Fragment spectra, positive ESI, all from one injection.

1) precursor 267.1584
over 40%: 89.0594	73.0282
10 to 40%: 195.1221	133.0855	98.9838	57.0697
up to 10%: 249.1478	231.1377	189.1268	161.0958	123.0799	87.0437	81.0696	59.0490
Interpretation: Ion formula C15H23O4+; adduct and structure open. It comes off at 11.7 min.
Peak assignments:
- 57.0697: C4H9+
- 59.0490: C3H7O+
- 73.0282: C3H5O2+
- 81.0696: C6H9+
- 87.0437: C4H7O2+
- 123.0799: C8H11O+
- 161.0958: C11H13O+
- 189.1268: C13H17O+
- 231.1377: C15H19O2+
- 249.1478: C15H21O3+

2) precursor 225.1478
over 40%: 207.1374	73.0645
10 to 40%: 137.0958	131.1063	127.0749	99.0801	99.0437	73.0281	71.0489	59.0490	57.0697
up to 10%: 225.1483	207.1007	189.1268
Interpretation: Ion formula C13H21O3+; adduct and structure open. It comes off at 11.7 min.
Peak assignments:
- 57.0697: C4H9+
- 59.0490: C3H7O+
- 71.0489: C4H7O+
- 73.0281: C3H5O2+
- 73.0645: C4H9O+
- 99.0437: C5H7O2+
- 99.0801: C6H11O+
- 127.0749: C7H11O2+
- 131.1063: C7H15O2+
- 137.0958: C9H13O+
- 189.1268: C13H17O+
- 207.1374: C13H19O2+
- 225.1483: C13H21O3+ (precursor)

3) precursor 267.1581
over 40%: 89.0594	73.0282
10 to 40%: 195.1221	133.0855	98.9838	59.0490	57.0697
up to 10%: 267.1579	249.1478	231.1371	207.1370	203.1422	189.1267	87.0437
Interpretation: Likely formula C15H22O4 ([M+H]+, ion C15H23O4+). It comes off at 11.8 min.
Peak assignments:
- 57.0697: C4H9+
- 59.0490: C3H7O+
- 73.0282: C3H5O2+
- 87.0437: C4H7O2+
- 189.1267: C13H17O+
- 203.1422: C14H19O+
- 207.1370: C13H19O2+
- 231.1371: C15H19O2+
- 249.1478: C15H21O3+
- 267.1579: C15H23O4+ (precursor)

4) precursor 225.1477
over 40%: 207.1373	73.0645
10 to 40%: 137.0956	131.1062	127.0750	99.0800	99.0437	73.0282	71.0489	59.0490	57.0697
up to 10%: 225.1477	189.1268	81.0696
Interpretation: Ion formula C13H21O3+; adduct and structure open. It comes off at 11.8 min.
Peak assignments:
- 57.0697: C4H9+
- 59.0490: C3H7O+
- 71.0489: C4H7O+
- 73.0282: C3H5O2+
- 73.0645: C4H9O+
- 81.0696: C6H9+
- 99.0437: C5H7O2+
- 99.0800: C6H11O+
- 127.0750: C7H11O2+
- 131.1062: C7H15O2+
- 137.0956: C9H13O+
- 189.1268: C13H17O+
- 207.1373: C13H19O2+
- 225.1477: C13H21O3+ (precursor)

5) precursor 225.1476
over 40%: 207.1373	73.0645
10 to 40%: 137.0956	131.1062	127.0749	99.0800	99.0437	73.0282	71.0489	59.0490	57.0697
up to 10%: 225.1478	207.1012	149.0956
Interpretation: Ion formula C13H21O3+; adduct and structure open. It comes off at 11.8 min.
Peak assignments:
- 57.0697: C4H9+
- 59.0490: C3H7O+
- 71.0489: C4H7O+
- 73.0282: C3H5O2+
- 73.0645: C4H9O+
- 99.0437: C5H7O2+
- 99.0800: C6H11O+
- 127.0749: C7H11O2+
- 131.1062: C7H15O2+
- 137.0956: C9H13O+
- 149.0956: C10H13O+
- 207.1373: C13H19O2+
- 225.1478: C13H21O3+ (precursor)

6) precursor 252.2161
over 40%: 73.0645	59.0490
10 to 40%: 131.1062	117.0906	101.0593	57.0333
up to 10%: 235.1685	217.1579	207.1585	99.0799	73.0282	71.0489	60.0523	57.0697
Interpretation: Likely formula C12H26O4 ([M+NH4]+, ion C12H30NO4+). It comes off at 11.8 min.
Peak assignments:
- 57.0333: C3H5O+
- 57.0697: C4H9+
- 59.0490: C3H7O+
- 71.0489: C4H7O+
- 73.0282: C3H5O2+
- 73.0645: C4H9O+
- 99.0799: C6H11O+
- 101.0593: C5H9O2+
- 117.0906: C6H13O2+
- 131.1062: C7H15O2+
- 207.1585: C10H23O4+

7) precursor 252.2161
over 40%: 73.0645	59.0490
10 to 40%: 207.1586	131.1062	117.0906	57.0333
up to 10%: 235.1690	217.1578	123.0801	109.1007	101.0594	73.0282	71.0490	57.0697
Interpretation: Likely formula C12H26O4 ([M+NH4]+, ion C12H30NO4+). Likely class: Organooxygen compounds. It comes off at 11.8 min.
Peak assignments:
- 57.0333: C3H5O+
- 57.0697: C4H9+
- 59.0490: C3H7O+
- 71.0490: C4H7O+
- 73.0282: C3H5O2+
- 73.0645: C4H9O+
- 101.0594: C5H9O2+
- 109.1007: C8H13+
- 117.0906: C6H13O2+
- 123.0801: C8H11O+
- 131.1062: C7H15O2+
- 207.1586: C10H23O4+

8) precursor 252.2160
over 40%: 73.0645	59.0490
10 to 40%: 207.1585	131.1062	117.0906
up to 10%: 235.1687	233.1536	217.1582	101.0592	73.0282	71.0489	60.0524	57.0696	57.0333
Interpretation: Likely formula C12H26O4 ([M+NH4]+, ion C12H30NO4+). It comes off at 11.8 min.
Peak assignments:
- 57.0333: C3H5O+
- 57.0696: C4H9+
- 59.0490: C3H7O+
- 71.0489: C4H7O+
- 73.0282: C3H5O2+
- 73.0645: C4H9O+
- 101.0592: C5H9O2+
- 117.0906: C6H13O2+
- 131.1062: C7H15O2+
- 207.1585: C10H23O4+

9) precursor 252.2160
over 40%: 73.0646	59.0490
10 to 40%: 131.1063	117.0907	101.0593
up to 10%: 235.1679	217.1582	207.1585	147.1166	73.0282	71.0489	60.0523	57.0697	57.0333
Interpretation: Likely formula C12H26O4 ([M+NH4]+, ion C12H30NO4+). It comes off at 11.8 min.
Peak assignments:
- 57.0333: C3H5O+
- 57.0697: C4H9+
- 59.0490: C3H7O+
- 71.0489: C4H7O+
- 73.0282: C3H5O2+
- 73.0646: C4H9O+
- 101.0593: C5H9O2+
- 117.0907: C6H13O2+
- 131.1063: C7H15O2+
- 207.1585: C10H23O4+

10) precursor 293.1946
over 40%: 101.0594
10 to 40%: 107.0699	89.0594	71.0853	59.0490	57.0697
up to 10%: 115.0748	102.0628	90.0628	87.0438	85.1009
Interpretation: Likely formula C14H28O6 ([M+H]+, ion C14H29O6+). It comes off at 11.8 min.
Peak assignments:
- 57.0697: C4H9+
- 59.0490: C3H7O+
- 71.0853: C5H11+
- 85.1009: C6H13+
- 87.0438: C4H7O2+
- 89.0594: C4H9O2+
- 101.0594: C5H9O2+
- 107.0699: C4H11O3+
- 115.0748: C6H11O2+

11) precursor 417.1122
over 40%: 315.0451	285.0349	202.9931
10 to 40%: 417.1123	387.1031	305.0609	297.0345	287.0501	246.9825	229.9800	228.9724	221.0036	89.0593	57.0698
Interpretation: Precursor ion composition C16H21N2O11+; no structure assigned. It comes off at 11.8 min.
Peak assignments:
- 57.0698: C4H9+
- 89.0593: C4H9O2+
- 202.9931: C5H3N2O7+
- 221.0036: C5H5N2O8+
- 285.0349: C10H9N2O8+
- 287.0501: C10H11N2O8+
- 297.0345: C11H9N2O8+
- 305.0609: C10H13N2O9+
- 315.0451: C11H11N2O9+
- 387.1031: C15H19N2O10+
- 417.1123: C16H21N2O11+ (precursor)

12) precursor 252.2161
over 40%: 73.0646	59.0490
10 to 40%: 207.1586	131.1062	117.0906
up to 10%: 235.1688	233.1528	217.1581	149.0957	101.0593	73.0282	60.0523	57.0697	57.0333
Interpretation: Likely formula C12H26O4 ([M+NH4]+, ion C12H30NO4+). It comes off at 11.8 min.
Peak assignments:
- 57.0333: C3H5O+
- 57.0697: C4H9+
- 59.0490: C3H7O+
- 73.0282: C3H5O2+
- 73.0646: C4H9O+
- 101.0593: C5H9O2+
- 117.0906: C6H13O2+
- 131.1062: C7H15O2+
- 207.1586: C10H23O4+

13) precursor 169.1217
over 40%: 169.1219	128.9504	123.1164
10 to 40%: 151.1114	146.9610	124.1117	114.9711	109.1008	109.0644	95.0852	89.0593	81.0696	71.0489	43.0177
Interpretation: Likely formula C10H16O2 ([M+H]+, ion C10H17O2+). It comes off at 11.8 min.
Peak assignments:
- 43.0177: C2H3O+
- 71.0489: C4H7O+
- 81.0696: C6H9+
- 95.0852: C7H11+
- 109.0644: C7H9O+
- 109.1008: C8H13+
- 123.1164: C9H15+
- 151.1114: C10H15O+
- 169.1219: C10H17O2+ (precursor)

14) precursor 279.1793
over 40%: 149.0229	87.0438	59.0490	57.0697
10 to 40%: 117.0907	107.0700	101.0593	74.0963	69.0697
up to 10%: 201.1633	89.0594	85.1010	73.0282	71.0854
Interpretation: Ion formula C13H27O6+; adduct and structure open. It comes off at 11.8 min.
Peak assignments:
- 57.0697: C4H9+
- 59.0490: C3H7O+
- 69.0697: C5H9+
- 71.0854: C5H11+
- 73.0282: C3H5O2+
- 85.1010: C6H13+
- 87.0438: C4H7O2+
- 89.0594: C4H9O2+
- 101.0593: C5H9O2+
- 107.0700: C4H11O3+
- 117.0907: C6H13O2+

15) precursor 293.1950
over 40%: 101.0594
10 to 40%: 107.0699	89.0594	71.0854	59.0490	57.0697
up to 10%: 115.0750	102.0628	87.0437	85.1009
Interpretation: Likely formula C14H28O6 ([M+H]+, ion C14H29O6+). It comes off at 11.8 min.
Peak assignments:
- 57.0697: C4H9+
- 59.0490: C3H7O+
- 71.0854: C5H11+
- 85.1009: C6H13+
- 87.0437: C4H7O2+
- 89.0594: C4H9O2+
- 101.0594: C5H9O2+
- 107.0699: C4H11O3+
- 115.0750: C6H11O2+

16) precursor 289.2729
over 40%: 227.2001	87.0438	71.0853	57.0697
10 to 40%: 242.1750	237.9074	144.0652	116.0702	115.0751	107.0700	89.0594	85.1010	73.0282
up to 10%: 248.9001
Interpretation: Likely formula C17H36O3 ([M+H]+, ion C17H37O3+). It comes off at 11.9 min.
Peak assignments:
- 57.0697: C4H9+
- 71.0853: C5H11+
- 73.0282: C3H5O2+
- 85.1010: C6H13+
- 87.0438: C4H7O2+
- 107.0700: C4H11O3+
- 115.0751: C6H11O2+
- 227.2001: C14H27O2+

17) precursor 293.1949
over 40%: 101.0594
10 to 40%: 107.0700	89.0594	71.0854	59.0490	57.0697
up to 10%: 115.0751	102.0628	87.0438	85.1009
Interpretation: Likely formula C14H28O6 ([M+H]+, ion C14H29O6+). It comes off at 11.9 min.
Peak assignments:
- 57.0697: C4H9+
- 59.0490: C3H7O+
- 71.0854: C5H11+
- 85.1009: C6H13+
- 87.0438: C4H7O2+
- 89.0594: C4H9O2+
- 101.0594: C5H9O2+
- 107.0700: C4H11O3+
- 115.0751: C6H11O2+

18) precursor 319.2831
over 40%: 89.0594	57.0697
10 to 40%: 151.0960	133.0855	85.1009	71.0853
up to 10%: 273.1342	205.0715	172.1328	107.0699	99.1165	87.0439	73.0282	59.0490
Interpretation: [M+H]+, C18H38O4, CCCCCCCCCCCCOCCOCCOCCO, Triethylene Glycol Monododecyl Ether [level 2] Chain, branch and double-bond positions are not determined. It comes off at 11.9 min.
Peak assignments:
- 57.0697: C4H9+
- 71.0853: C5H11+
- 85.1009: C6H13+
- 99.1165: C7H15+
- 107.0699: C4H11O3+
- 151.0960: C6H15O4+

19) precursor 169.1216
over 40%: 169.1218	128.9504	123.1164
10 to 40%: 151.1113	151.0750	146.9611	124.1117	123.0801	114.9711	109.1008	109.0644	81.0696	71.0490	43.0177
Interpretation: Likely formula C10H16O2 ([M+H]+, ion C10H17O2+). It comes off at 11.9 min.
Peak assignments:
- 43.0177: C2H3O+
- 71.0490: C4H7O+
- 81.0696: C6H9+
- 109.0644: C7H9O+
- 109.1008: C8H13+
- 123.0801: C8H11O+
- 123.1164: C9H15+
- 151.1113: C10H15O+
- 169.1218: C10H17O2+ (precursor)

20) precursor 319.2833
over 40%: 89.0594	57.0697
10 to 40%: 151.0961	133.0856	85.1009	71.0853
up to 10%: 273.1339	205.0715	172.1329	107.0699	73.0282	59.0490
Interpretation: [M+H]+, C18H38O4, CCCCCCCCCCCCOCCOCCOCCO, Triethylene Glycol Monododecyl Ether [level 2] Chain isomers are possible. It comes off at 11.9 min.
Peak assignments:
- 57.0697: C4H9+
- 71.0853: C5H11+
- 85.1009: C6H13+
- 107.0699: C4H11O3+
- 151.0961: C6H15O4+

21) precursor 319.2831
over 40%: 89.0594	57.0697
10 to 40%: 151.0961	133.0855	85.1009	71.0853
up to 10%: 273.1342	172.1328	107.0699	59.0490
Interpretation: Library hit: Triethylene Glycol Monododecyl Ether; C18H38O4; [M+H]+; CCCCCCCCCCCCOCCOCCOCCO. Branching and double-bond position are not determined by this spectrum. It comes off at 11.9 min.
Peak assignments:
- 57.0697: C4H9+
- 71.0853: C5H11+
- 85.1009: C6H13+
- 107.0699: C4H11O3+
- 151.0961: C6H15O4+

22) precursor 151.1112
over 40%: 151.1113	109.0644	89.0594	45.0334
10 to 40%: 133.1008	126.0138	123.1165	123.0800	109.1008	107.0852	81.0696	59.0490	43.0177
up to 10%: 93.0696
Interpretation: Ion formula C10H15O+; adduct and structure open. May be an in-source fragment. Possibly an in-source product of scan 19. It comes off at 11.9 min.
Peak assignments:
- 43.0177: C2H3O+
- 45.0334: C2H5O+
- 59.0490: C3H7O+
- 81.0696: C6H9+
- 93.0696: C7H9+
- 107.0852: C8H11+
- 109.0644: C7H9O+
- 109.1008: C8H13+
- 123.0800: C8H11O+
- 123.1165: C9H15+
- 133.1008: C10H13+
- 151.1113: C10H15O+ (precursor)

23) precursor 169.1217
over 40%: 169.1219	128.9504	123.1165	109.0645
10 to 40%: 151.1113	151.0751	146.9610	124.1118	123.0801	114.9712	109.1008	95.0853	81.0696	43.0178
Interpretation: Likely formula C10H16O2 ([M+H]+, ion C10H17O2+). It comes off at 11.9 min.
Peak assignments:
- 43.0178: C2H3O+
- 81.0696: C6H9+
- 95.0853: C7H11+
- 109.0645: C7H9O+
- 109.1008: C8H13+
- 123.0801: C8H11O+
- 123.1165: C9H15+
- 151.1113: C10H15O+
- 169.1219: C10H17O2+ (precursor)

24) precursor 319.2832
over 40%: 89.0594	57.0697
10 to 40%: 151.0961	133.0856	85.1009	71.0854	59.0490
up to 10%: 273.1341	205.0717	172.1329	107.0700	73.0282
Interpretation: Triethylene Glycol Monododecyl Ether, C18H38O4, [M+H]+, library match (level 2). SMILES CCCCCCCCCCCCOCCOCCOCCO The spectrum does not place double bonds or branches. It comes off at 11.9 min.
Peak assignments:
- 57.0697: C4H9+
- 71.0854: C5H11+
- 85.1009: C6H13+
- 107.0700: C4H11O3+
- 151.0961: C6H15O4+

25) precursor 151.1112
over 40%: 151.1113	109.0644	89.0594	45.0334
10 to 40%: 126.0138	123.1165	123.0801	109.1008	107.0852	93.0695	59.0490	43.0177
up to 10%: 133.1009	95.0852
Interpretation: Ion formula C10H15O+; adduct and structure open. May be an in-source fragment. It comes off at 11.9 min.
Peak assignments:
- 43.0177: C2H3O+
- 45.0334: C2H5O+
- 59.0490: C3H7O+
- 93.0695: C7H9+
- 95.0852: C7H11+
- 107.0852: C8H11+
- 109.0644: C7H9O+
- 109.1008: C8H13+
- 123.0801: C8H11O+
- 123.1165: C9H15+
- 133.1009: C10H13+
- 151.1113: C10H15O+ (precursor)

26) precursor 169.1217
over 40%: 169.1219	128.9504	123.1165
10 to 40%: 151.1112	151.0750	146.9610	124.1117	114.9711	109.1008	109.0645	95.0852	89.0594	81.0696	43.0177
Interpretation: Likely formula C10H16O2 ([M+H]+, ion C10H17O2+). It comes off at 11.9 min.
Peak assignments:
- 43.0177: C2H3O+
- 81.0696: C6H9+
- 95.0852: C7H11+
- 109.0645: C7H9O+
- 109.1008: C8H13+
- 123.1165: C9H15+
- 151.1112: C10H15O+
- 169.1219: C10H17O2+ (precursor)

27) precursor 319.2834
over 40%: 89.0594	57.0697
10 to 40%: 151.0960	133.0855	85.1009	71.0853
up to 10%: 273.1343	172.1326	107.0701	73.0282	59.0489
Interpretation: C18H38O4, seen as [M+H]+. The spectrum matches Triethylene Glycol Monododecyl Ether, CCCCCCCCCCCCOCCOCCOCCO (MSI level 2). Branching and double-bond position are not determined by this spectrum. It comes off at 11.9 min.
Peak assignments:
- 57.0697: C4H9+
- 71.0853: C5H11+
- 85.1009: C6H13+
- 107.0701: C4H11O3+
- 151.0960: C6H15O4+

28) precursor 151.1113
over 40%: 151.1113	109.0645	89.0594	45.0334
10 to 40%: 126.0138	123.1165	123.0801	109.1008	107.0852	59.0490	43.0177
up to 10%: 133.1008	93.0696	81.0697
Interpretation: Ion formula C10H15O+; adduct and structure open. May be an in-source fragment. It comes off at 11.9 min.
Peak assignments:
- 43.0177: C2H3O+
- 45.0334: C2H5O+
- 59.0490: C3H7O+
- 81.0697: C6H9+
- 93.0696: C7H9+
- 107.0852: C8H11+
- 109.0645: C7H9O+
- 109.1008: C8H13+
- 123.0801: C8H11O+
- 123.1165: C9H15+
- 133.1008: C10H13+
- 151.1113: C10H15O+ (precursor)

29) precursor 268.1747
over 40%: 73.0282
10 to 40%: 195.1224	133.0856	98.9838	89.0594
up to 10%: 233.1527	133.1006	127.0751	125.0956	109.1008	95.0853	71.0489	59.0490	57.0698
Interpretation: Likely formula C11H22O6 ([M+NH4]+, ion C11H26NO6+). It comes off at 11.9 min.
Peak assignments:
- 57.0698: C4H9+
- 59.0490: C3H7O+
- 71.0489: C4H7O+
- 73.0282: C3H5O2+
- 89.0594: C4H9O2+
- 95.0853: C7H11+
- 109.1008: C8H13+
- 125.0956: C8H13O+
- 127.0751: C7H11O2+
- 133.0856: C6H13O3+
- 133.1006: C10H13+
- 195.1224: C8H19O5+

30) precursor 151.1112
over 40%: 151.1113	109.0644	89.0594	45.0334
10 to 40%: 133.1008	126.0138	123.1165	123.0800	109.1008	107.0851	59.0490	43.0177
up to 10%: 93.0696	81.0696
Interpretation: Ion formula C10H15O+; adduct and structure open. May be an in-source fragment. It comes off at 11.9 min.
Peak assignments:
- 43.0177: C2H3O+
- 45.0334: C2H5O+
- 59.0490: C3H7O+
- 81.0696: C6H9+
- 93.0696: C7H9+
- 107.0851: C8H11+
- 109.0644: C7H9O+
- 109.1008: C8H13+
- 123.0800: C8H11O+
- 123.1165: C9H15+
- 133.1008: C10H13+
- 151.1113: C10H15O+ (precursor)

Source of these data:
Species: Archangium primigenium
MS platform: Orbitrap Fusion
Run details: method: Orbitrap Fusion
Dataset: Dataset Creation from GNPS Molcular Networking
Tags: Archangium
